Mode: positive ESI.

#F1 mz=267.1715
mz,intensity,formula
57.071,5,C4H9+
59.050,13,C3H7O+
70.067,3,
87.045,2,
90.978,4,
98.985,100,H4O4P+
125.016,17,
126.129,9,
127.014,3,
155.049,2,
195.060,2,
228.270,2,
240.878,2,
242.969,2,
What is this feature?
Likely formula C12H27O4P ([M+H]+, ion C12H28O4P+). (p = 0.97). Retention 1.4 min.
Candidates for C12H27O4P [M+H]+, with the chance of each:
  0.24 Tributyl phosphate, CCCCOP(=O)(OCCCC)OCCCC
  0.09 Triisobutyl phosphate, CC(C)COP(=O)(OCC(C)C)OCC(C)C
  0.67 something else

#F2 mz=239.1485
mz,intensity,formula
55.072,7,
57.071,7,C4H9+
59.051,44,C3H7O+
69.071,11,C5H9+
73.029,8,C3H5O2+
87.046,40,C4H7O2+
89.060,100,C4H9O2+
90.978,10,
95.086,10,C7H11+
97.066,9,C6H9O+
108.887,11,
109.103,10,C8H13+
113.991,9,
123.082,16,C8H11O+
133.088,39,C6H13O3+
139.096,9,
180.780,8,
194.099,12,
Best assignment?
Likely formula C10H22O6 ([M+H]+, ion C10H23O6+). (p = 0.98). Retention 1.5 min.
Candidates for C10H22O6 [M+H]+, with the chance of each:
  0.30 pentaethylene glycol, OCCOCCOCCOCCOCCO
  0.70 something else

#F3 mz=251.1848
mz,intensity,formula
57.035,4,C3H5O+
57.071,5,C4H9+
59.050,100,C3H7O+
69.071,3,
71.099,4,
83.087,5,C6H11+
98.985,49,
101.060,53,C5H9O2+
117.092,5,C6H13O2+
121.088,4,
187.029,4,
196.062,6,
200.170,4,
205.041,6,
What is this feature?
Likely formula C12H26O5 ([M+H]+, ion C12H27O5+). Class: Organooxygen compounds. (p = 0.96). Retention 1.6 min.
Candidates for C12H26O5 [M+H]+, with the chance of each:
  0.22 Tetrapropylene glycol, CC(O)COC(C)COC(C)COC(C)CO
  0.04 CC(O)COC(C)COCC(C)OCC(C)O
  0.74 something else

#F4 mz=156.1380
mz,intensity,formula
56.966,38,
58.066,100,
67.056,16,C5H7+
69.071,18,C5H9+
72.939,15,
81.071,8,C6H9+
84.082,24,
93.071,43,C7H9+
95.087,25,C7H11+
97.065,44,C6H9O+
102.093,15,
109.101,49,C8H13+
111.081,43,C7H11O+
111.092,91,
112.077,14,
113.965,22,
114.093,22,
125.004,15,
131.976,22,
139.075,39,
139.113,9,C9H15O+
156.139,55,C9H18NO+ precursor
What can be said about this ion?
Composition C9H18NO+; not identified further. (p = 0.98). Retention 1.7 min.

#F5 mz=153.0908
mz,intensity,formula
59.050,14,C3H7O+
86.994,14,
89.060,100,
93.070,23,C7H9+
95.050,29,C6H7O+
95.087,14,C7H11+
100.025,25,
102.024,12,
105.005,13,
107.087,14,C8H11+
109.066,14,C7H9O+
109.102,35,C8H13+
111.082,16,C7H11O+
113.964,21,
114.093,12,
128.019,56,
129.021,23,
130.019,25,
131.976,13,
135.082,15,C9H11O+
146.030,23,
153.091,20,C9H13O2+ precursor
Annotation?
Likely formula C9H12O2 ([M+H]+, ion C9H13O2+). (p = 0.95). Retention 1.9 min.

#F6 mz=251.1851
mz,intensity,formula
59.050,100,C3H7O+
60.054,4,
74.073,3,
84.961,6,
87.045,5,C4H7O2+
89.061,5,C4H9O2+
98.098,6,
98.985,49,
101.060,42,C5H9O2+
196.776,4,
207.125,4,C9H19O5+
235.118,5,
What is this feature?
Likely formula C12H26O5 ([M+H]+, ion C12H27O5+). Class: Organooxygen compounds. (p = 0.97). Retention 2.7 min.
Candidates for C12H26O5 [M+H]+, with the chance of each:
  0.22 Tetrapropylene glycol, CC(O)COC(C)COC(C)COC(C)CO
  0.04 CC(O)COC(C)COCC(C)OCC(C)O
  0.74 something else

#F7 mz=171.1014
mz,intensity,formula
55.056,7,C4H7+
59.050,4,C3H7O+
67.055,52,C5H7+
71.050,3,
72.045,54,
81.071,7,C6H9+
83.086,22,C6H11+
85.066,3,
88.954,6,
89.072,72,
93.071,7,C7H9+
95.087,9,C7H11+
109.102,100,C8H13+
110.106,6,
111.082,10,C7H11O+
119.087,6,
125.098,6,C8H13O+
128.021,3,
135.082,3,
148.020,3,
153.093,6,C9H13O2+
155.107,17,
What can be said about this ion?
Composition C9H15O3+; not identified further. This ion alone may not settle the call. (p = 0.95). Retention 3.8 min.

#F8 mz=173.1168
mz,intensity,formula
55.056,7,C4H7+
59.050,6,C3H7O+
67.055,56,C5H7+
68.059,7,
71.051,2,
72.045,26,
81.071,3,
83.086,11,C6H11+
89.072,32,
93.071,3,
95.087,7,C7H11+
107.087,2,
109.102,100,C8H13+
110.105,11,
111.082,7,C7H11O+
119.087,7,C9H11+
137.097,3,
148.979,3,
155.107,12,C9H15O2+
171.149,50,
173.117,32,C9H17O3+ precursor
Best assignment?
Composition C9H17O3+; not identified further. (p = 0.91). Retention 3.9 min.

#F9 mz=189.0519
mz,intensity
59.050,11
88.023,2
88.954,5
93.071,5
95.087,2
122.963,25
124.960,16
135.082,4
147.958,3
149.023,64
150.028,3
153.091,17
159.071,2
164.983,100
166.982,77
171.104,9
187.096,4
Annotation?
Unassigned. Retention 4.5 min.

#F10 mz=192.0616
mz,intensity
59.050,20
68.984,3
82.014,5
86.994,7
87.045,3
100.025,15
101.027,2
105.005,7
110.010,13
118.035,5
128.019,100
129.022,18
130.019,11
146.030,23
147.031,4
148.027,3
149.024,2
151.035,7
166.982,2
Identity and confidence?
Unknown. Retention 5.0 min.

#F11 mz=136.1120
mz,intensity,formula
54.961,2,
55.936,2,
59.050,5,
71.030,15,
73.066,8,
79.960,2,
91.055,32,C7H7+
91.924,2,
93.058,3,
93.071,4,C7H9+
95.062,3,
96.045,2,
100.114,2,
109.077,3,
120.082,3,C8H10N+
134.062,3,
136.112,100,C9H14N+ precursor
What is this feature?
Composition C9H14N+; not identified further. Class: Benzene and substituted derivatives. (p = 1.00). Retention 5.2 min.

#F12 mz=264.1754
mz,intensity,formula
57.071,1,
70.066,9,C4H8N+
72.082,5,C4H10N+
84.081,4,C5H10N+
109.045,69,C7H6F+
110.049,6,
123.024,18,
123.061,3,C8H8F+
124.028,2,
125.040,2,
137.040,7,
140.143,27,C9H18N+
141.147,3,
193.103,14,C12H14FO+
194.106,2,
207.106,3,
264.176,100,C16H23FNO+ precursor
What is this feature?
Likely formula C16H22FNO ([M+H]+, ion C16H23FNO+). Class: Organooxygen compounds. (p = 0.99). Retention 6.1 min.
Candidates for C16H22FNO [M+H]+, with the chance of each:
  0.45 1-(4-fluorophenyl)-2-pyrrolidin-1-ylhexan-1-one, CCCCC(C(=O)c1ccc(F)cc1)N1CCCC1
  0.55 something else

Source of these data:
Study organism: Law enforcement seizures, Powder
This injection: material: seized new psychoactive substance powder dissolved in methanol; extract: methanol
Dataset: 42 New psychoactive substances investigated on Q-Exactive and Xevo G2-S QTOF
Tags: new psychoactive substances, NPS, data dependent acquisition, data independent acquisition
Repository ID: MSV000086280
